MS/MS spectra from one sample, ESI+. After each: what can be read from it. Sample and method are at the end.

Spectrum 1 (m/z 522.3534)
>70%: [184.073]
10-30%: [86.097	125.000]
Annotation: [M+H]+ of LPC 18:1, C26H52NO7P (rule-based lipid annotation). Double-bond position and branching are not determined. tR 782 s.
Fragment ions: 184.073: C5H15NO4P+ | 125.000: C2H6O4P+ | 86.097: C5H12N+

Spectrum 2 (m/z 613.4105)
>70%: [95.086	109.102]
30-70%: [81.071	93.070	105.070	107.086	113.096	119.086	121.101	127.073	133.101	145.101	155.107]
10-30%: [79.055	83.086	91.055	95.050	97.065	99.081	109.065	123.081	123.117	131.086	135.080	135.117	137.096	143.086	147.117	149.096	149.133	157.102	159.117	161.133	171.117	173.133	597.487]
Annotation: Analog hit: carbenoxolone | CC1(C(=O)O)CCC2(C)CCC3(C)C(=CC(=O)C4C5(C)CCC(OC(=O)CCC(=O)O)C(C)(C)C5CCC43C)C2C1 | [M+H]+ | delta +42.0470 | +C3H6. That gives C37H56O7 ([M+H]+). The link is tentative. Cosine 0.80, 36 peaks. tR 783 s.
Fragment ions: 173.133: C13H17+ | 171.117: C13H15+ | 161.133: C12H17+ | 159.117: C12H15+ | 157.102: C12H13+ | 149.133: C11H17+ | 149.096: C10H13O+ | 147.117: C11H15+ | 145.101: C11H13+ | 143.086: C11H11+ | 137.096: C9H13O+ | 135.117: C10H15+ | 135.080: C9H11O+ | 133.101: C10H13+ | 131.086: C10H11+ | 123.117: C9H15+ | 123.081: C8H11O+ | 121.101: C9H13+ | 119.086: C9H11+ | 109.102: C8H13+ | 109.065: C7H9O+ | 107.086: C8H11+ | 105.070: C8H9+ | 97.065: C6H9O+ | 95.086: C7H11+ | 95.050: C6H7O+ | 93.070: C7H9+ | 91.055: C7H7+ | 83.086: C6H11+ | 81.071: C6H9+ | 79.055: C6H7+

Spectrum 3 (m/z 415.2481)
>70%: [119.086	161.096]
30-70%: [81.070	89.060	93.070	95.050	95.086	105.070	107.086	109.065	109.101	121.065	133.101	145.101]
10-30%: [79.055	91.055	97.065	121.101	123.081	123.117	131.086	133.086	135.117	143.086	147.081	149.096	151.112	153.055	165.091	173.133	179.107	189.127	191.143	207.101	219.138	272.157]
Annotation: Ion formula C25H35O5+; adduct and structure open. Confidence 0.98. tR 784 s.
Fragment ions: 219.138: C14H19O2+ | 191.143: C13H19O+ | 189.127: C13H17O+ | 179.107: C11H15O2+ | 173.133: C13H17+ | 165.091: C10H13O2+ | 161.096: C11H13O+ | 153.055: C8H9O3+ | 151.112: C10H15O+ | 149.096: C10H13O+ | 147.081: C10H11O+ | 145.101: C11H13+ | 143.086: C11H11+ | 135.117: C10H15+ | 133.101: C10H13+ | 131.086: C10H11+ | 123.117: C9H15+ | 123.081: C8H11O+ | 121.101: C9H13+ | 121.065: C8H9O+ | 119.086: C9H11+ | 109.101: C8H13+ | 109.065: C7H9O+ | 107.086: C8H11+ | 105.070: C8H9+ | 97.065: C6H9O+ | 95.086: C7H11+ | 95.050: C6H7O+ | 93.070: C7H9+ | 91.055: C7H7+ | 81.070: C6H9+ | 79.055: C6H7+

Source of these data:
Listed for the study as a whole: Fungi, Bacteria, Eukaryota
Preparation in this study: Sediment extracts analysed by UHPLC coupled to Q Exactive Orbitrap mass spectrometer.
Material: ocean sediment
Method: UHPLC Q Exactive Orbitrap
Project: Ocean Sediments
